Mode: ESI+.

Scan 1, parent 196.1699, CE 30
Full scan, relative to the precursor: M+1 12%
81.070 8 C6H9+
84.044 9 C4H6NO+
95.086 9 C7H11+
196.170 999 precursor
Annotation?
Ion formula C12H22NO+; adduct and structure open. Retention 425 s.

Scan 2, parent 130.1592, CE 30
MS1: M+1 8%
74.096 113 C4H12N+
88.112 553 C5H14N+
130.159 999 precursor
Identity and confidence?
Ion formula C8H20N+; adduct and structure open. Likely class: Organonitrogen compounds. Retention 425 s.

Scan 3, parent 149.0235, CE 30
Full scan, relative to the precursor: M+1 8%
93.034 32 C6H5O+
111.044 11
121.028 250 C7H5O2+
121.040 59
149.024 999 precursor
Identity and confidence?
Ion formula C8H5O3+; adduct and structure open. Retention 425 s.

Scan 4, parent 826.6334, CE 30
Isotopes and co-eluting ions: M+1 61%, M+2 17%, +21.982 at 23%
81.070 140 C6H9+
83.086 66 C6H11+
95.086 125 C7H11+
97.101 60 C7H13+
109.101 68 C8H13+
123.117 41 C9H15+
184.074 69 C5H15NO4P+
349.347 42 C24H45O+
685.614 999 C45H81O4+
Identity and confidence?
Ion formula C47H89NO8P+; adduct and structure open. Likely class: Glycerophospholipids. Retention 423 s.

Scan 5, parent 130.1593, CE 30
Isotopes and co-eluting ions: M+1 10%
74.097 79 C4H12N+
88.112 458 C5H14N+
130.159 999 precursor
Identity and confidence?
Ion formula C8H20N+; adduct and structure open. Retention 422 s.

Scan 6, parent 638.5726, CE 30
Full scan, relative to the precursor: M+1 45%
71.086 109 C5H11+
81.070 258 C6H9+
83.086 107 C6H11+
85.101 58 C6H13+
95.086 310 C7H11+
107.085 58 C8H11+
109.101 65 C8H13+
123.117 57 C9H15+
218.026 41
337.274 912 C21H37O3+
341.305 999 C21H41O3+
603.536 603 C39H71O4+
What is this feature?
Level 3: DG 18:0_18:2 | C39H72O5 | [M+NH4]+. Retention 423 s.

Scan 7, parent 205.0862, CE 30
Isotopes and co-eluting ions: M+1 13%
149.023 999 C8H5O3+
Best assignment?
Ion formula C12H13O3+; adduct and structure open. Retention 427 s.

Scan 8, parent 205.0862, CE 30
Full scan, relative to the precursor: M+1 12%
149.023 999 C8H5O3+
What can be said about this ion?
Ion formula C12H13O3+; adduct and structure open. Possibly formed in the source. Retention 424 s.

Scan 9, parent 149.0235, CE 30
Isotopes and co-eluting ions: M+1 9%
93.034 30 C6H5O+
111.044 12
121.028 232 C7H5O2+
121.040 54
149.024 999 precursor
Identity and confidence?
Ion formula C8H5O3+; adduct and structure open. Retention 427 s.

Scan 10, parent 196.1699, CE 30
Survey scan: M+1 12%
81.070 7 C6H9+
84.045 6 C4H6NO+
95.086 9 C7H11+
196.170 999 precursor
Best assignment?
Ion formula C12H22NO+; adduct and structure open. Retention 427 s.

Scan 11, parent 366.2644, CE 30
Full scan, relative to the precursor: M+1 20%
88.076 78 C4H10NO+
88.112 999 C5H14N+
What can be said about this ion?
Ion formula probably C21H36NO4+. Retention 427 s.

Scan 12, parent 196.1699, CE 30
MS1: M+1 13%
81.070 7 C6H9+
84.045 9 C4H6NO+
95.086 7 C7H11+
196.170 999 precursor
What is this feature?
Ion formula C12H22NO+; adduct and structure open. Retention 422 s.

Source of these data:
Species: Arabidopsis thaliana
Mass spectrometer: Thermo Q Exactive HF hybrid Orbitrap
Method: lipidomics, CSH C18, positive mode
Material: plant tissue
Dataset: Arabidopsis Nit1 knockout metabolomics
